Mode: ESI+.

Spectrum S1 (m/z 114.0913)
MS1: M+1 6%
55.0544 127 C4H7+
57.0336 84 C3H5O+
69.0698 443 C5H9+
69.9394 51
70.0652 129 C4H8N+
70.0732 98
72.0807 999 C4H10N+
73.0645 70 C4H9O+
73.0840 73
80.0574 206
87.0633 51
97.0648 206 C6H9O+
97.0841 187
98.0681 88
98.0963 106
What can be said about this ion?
The ion is C6H12NO+. Retention time: 1223 s. Collision energy 40.

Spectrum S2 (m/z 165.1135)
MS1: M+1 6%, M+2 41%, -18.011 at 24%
59.0606 90 C2H7N2+
66.0339 57 C4H4N+
66.9981 53
81.0699 57 C6H9+
83.0602 753 C4H7N2+
84.9462 61
101.9483 43
102.9562 51
107.0604 66 C6H7N2+
109.1008 84
111.9570 76
119.0857 64
121.1007 56
123.0801 73
124.0776 44
124.0865 300 C6H10N3+
124.1114 62
148.0867 485 C8H10N3+
165.1138 999 C8H13N4+ precursor
What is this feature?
The ion is C8H13N4+. Retention time: 1223 s. Collision energy 40.

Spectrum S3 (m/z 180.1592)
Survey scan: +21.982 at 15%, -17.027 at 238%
54.9124 259
55.0546 246 C4H7+
57.0701 270 C4H9+
89.0595 999 C4H9O2+
92.9281 295
102.0658 290
107.0704 647 C4H11O3+
115.9641 386
120.0800 313
121.0640 330
152.0815 440
163.1332 351 C8H19O3+
Annotation?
The ion is C8H22NO3+. Retention time: 1224 s. Collision energy 40.

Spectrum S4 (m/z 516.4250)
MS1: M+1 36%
57.0700 530 C4H9+
67.0541 87 C5H7+
109.1006 79 C8H13+
127.1116 224 C8H15O+
178.7960 69
192.0019 61
227.2863 434
234.1243 65
304.2904 203
327.2523 596 C19H35O4+
355.2838 999 C21H39O4+
478.5854 85
Annotation?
Ion C29H58NO6+, likely [M+NH4]+ of C29H54O6; structure open. Class: Glycerolipids. Retention time: 1224 s. Collision energy 40.

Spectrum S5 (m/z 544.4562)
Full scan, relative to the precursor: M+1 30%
57.0701 377 C4H9+
71.0854 152 C5H11+
81.0698 78 C6H9+
85.1007 104 C6H13+
95.0854 90 C7H11+
127.1113 177 C8H15O+
155.1438 117 C10H19O+
355.2830 999 C21H39O4+
383.3144 377 C23H43O4+
425.4424 81
531.3538 82
Annotation?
Ion C31H62NO6+, likely [M+NH4]+ of C31H58O6; structure open. Class: Glycerolipids. Retention time: 1224 s. Collision energy 40.

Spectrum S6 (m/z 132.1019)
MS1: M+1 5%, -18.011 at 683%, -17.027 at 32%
70.0650 81 C4H8N+
72.0808 10
84.0807 20 C5H10N+
86.0963 20 C5H12N+
88.0756 118 C4H10NO+
90.0547 13
114.0912 200 C6H12NO+
132.1018 999 C6H14NO2+ precursor
Identity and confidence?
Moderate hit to 4-(2-Hydroxyethyl)morpholine, OCCN1CCOCC1; C6H13NO2 as [M+H]+. The formula is firmer than the structure. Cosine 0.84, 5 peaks. Retention time: 1225 s. Collision energy 40.

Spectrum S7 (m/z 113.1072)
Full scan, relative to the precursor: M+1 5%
56.0496 59 C3H6N+
58.0652 128 C3H8N+
67.0542 31
70.0650 999 C4H8N+
72.0806 78 C4H10N+
78.0013 26
79.0540 56
96.0806 898 C6H10N+
113.1071 760 C6H13N2+ precursor
Best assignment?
The ion is C6H13N2+. Retention time: 1226 s. Collision energy 40.

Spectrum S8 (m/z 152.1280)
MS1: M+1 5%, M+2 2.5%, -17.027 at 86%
59.0493 999 C3H7O+
73.0647 132 C4H9O+
89.0593 33
105.0700 20
117.0909 78 C6H13O2+
135.1014 71 C6H15O3+
Annotation?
Ion C6H18NO3+, likely [M+NH4]+ of C6H14O3; structure open. Class: Organooxygen compounds. Retention time: 1226 s. Collision energy 40.

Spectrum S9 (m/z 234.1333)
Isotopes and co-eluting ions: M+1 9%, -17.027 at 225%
55.0546 49 C4H7+
83.0491 119 C5H7O+
85.8859 40
89.0600 45 C4H9O2+
101.0598 74 C5H9O2+
111.0440 384 C6H7O2+
112.0737 45
144.9931 319
155.0702 348 C8H11O3+
173.0809 446 C8H13O4+
173.9445 45
199.0964 72 C10H15O4+
217.1068 999 C10H17O5+
218.1545 43
Identity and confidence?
The ion is C10H20NO5+. Retention time: 1226 s. Collision energy 40.

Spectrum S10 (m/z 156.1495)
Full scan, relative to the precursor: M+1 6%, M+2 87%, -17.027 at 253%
58.0652 84 C3H8N+
70.0650 117 C4H8N+
72.0806 27
96.0806 150 C6H10N+
113.1072 999 C6H13N2+
139.1227 25
156.1503 32 C8H18N3+ precursor
Annotation?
Ion C8H18N3+, likely [M+H]+ of C8H17N3; structure open. Retention time: 1226 s. Collision energy 40.
Possible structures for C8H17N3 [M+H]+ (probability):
- 10% 1-[2-(aziridin-1-yl)ethyl]piperazine, C1CN(CCN2CC2)CCN1
- 90% other

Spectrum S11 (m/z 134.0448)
70.0283 128 C3H4NO+
74.0234 999 C2H4NO2+
88.0392 990 C3H6NO2+
91.0547 107
106.0730 121
134.0447 115 C4H8NO4+ precursor
What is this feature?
Aspartic acid, NC(CC(=O)O)C(=O)O; C4H7NO4, [M+H]+. No standard was run. Class: Carboxylic acids and derivatives. Retention time: 1226 s. Collision energy 40.
Possible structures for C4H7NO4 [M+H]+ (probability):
- 92% Aspartic acid, NC(CC(=O)O)C(=O)O
- 8% other

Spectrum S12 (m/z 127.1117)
55.0544 199 C4H7+
73.0649 210 C4H9O+
79.0541 256 C6H7+
81.0697 999 C6H9+
109.0647 909
109.1011 317 C8H13+
What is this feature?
The ion is C8H15O+. May be an in-source fragment. Retention time: 1226 s. Collision energy 40.

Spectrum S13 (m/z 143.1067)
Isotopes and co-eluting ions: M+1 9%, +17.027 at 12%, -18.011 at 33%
55.0544 320 C4H7+
59.0493 476 C3H7O+
69.0699 186 C5H9+
71.0490 298 C4H7O+
83.0855 271 C6H11+
85.0646 137 C5H9O+
97.1010 999 C7H13+
107.8543 105
125.0961 202 C8H13O+
128.0616 125
143.1061 451 C8H15O2+ precursor
Identity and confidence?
Ion C8H15O2+, likely [M+H]+ of C8H14O2; structure open. Retention time: 1227 s. Collision energy 40.

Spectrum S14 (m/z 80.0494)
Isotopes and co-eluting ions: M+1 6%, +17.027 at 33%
53.0385 10 C4H5+
75.9464 8
80.0493 999 C5H6N+ precursor
Which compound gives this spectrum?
The ion is C5H6N+. May be an in-source fragment. Retention time: 1227 s. Collision energy 40.

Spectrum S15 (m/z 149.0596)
65.0385 353 C5H5+
73.0647 21
93.0334 194 C6H5O+
105.0334 124 C7H5O+
111.0438 95 C6H7O2+
121.0283 999 C7H5O2+
121.0394 355
149.0594 133 C9H9O2+ precursor
Annotation?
The ion is C9H9O2+. Retention time: 1227 s. Collision energy 40.
Possible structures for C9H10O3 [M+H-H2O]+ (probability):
- 20% Ethyl salicylate, CCOC(=O)c1ccccc1O
- 3% 2-Ethoxybenzoic acid, CCOc1ccccc1C(=O)O
- 77% other

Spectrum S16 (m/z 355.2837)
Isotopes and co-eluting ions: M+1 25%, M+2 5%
57.0700 830 C4H9+
67.0540 96 C5H7+
69.0698 37 C5H9+
71.0854 231 C5H11+
73.0467 190
75.9436 36
79.0541 31
81.0643 46
81.0696 160 C6H9+
85.1009 131 C6H13+
91.0571 138
95.0853 221 C7H11+
96.9335 27
109.1007 112 C8H13+
127.1115 321 C8H15O+
155.1425 215 C10H19O+
268.9791 70
285.0090 131
355.2832 999 C21H39O4+ precursor
What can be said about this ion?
The ion is C21H39O4+. May be an in-source fragment. Retention time: 1228 s. Collision energy 40.

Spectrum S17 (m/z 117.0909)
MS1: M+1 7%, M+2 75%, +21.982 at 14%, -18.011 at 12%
59.0491 999 C3H7O+
95.0562 95
100.1120 242
115.0542 188
117.0905 145 C6H13O2+ precursor
What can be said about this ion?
The ion is C6H13O2+. Retention time: 1228 s. Collision energy 40.

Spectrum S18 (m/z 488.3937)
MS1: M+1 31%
57.0699 429 C4H9+
86.8949 74
109.1013 65 C8H13+
127.1114 260 C8H15O+
149.8930 58
327.2139 89
327.2533 999 C19H35O4+
What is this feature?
The ion is C27H54NO6+. Class: Glycerolipids. Retention time: 1228 s. Collision energy 40.

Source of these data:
Instrument: Thermo Q Exactive HF-X Orbitrap
Sample: run type: pooled QC; method: data-dependent MS/MS, positive mode; material: Brain; chromatography: HILIC; SeQuant ZIC- pHILIC (150 x 2.1mm,5um)
Study: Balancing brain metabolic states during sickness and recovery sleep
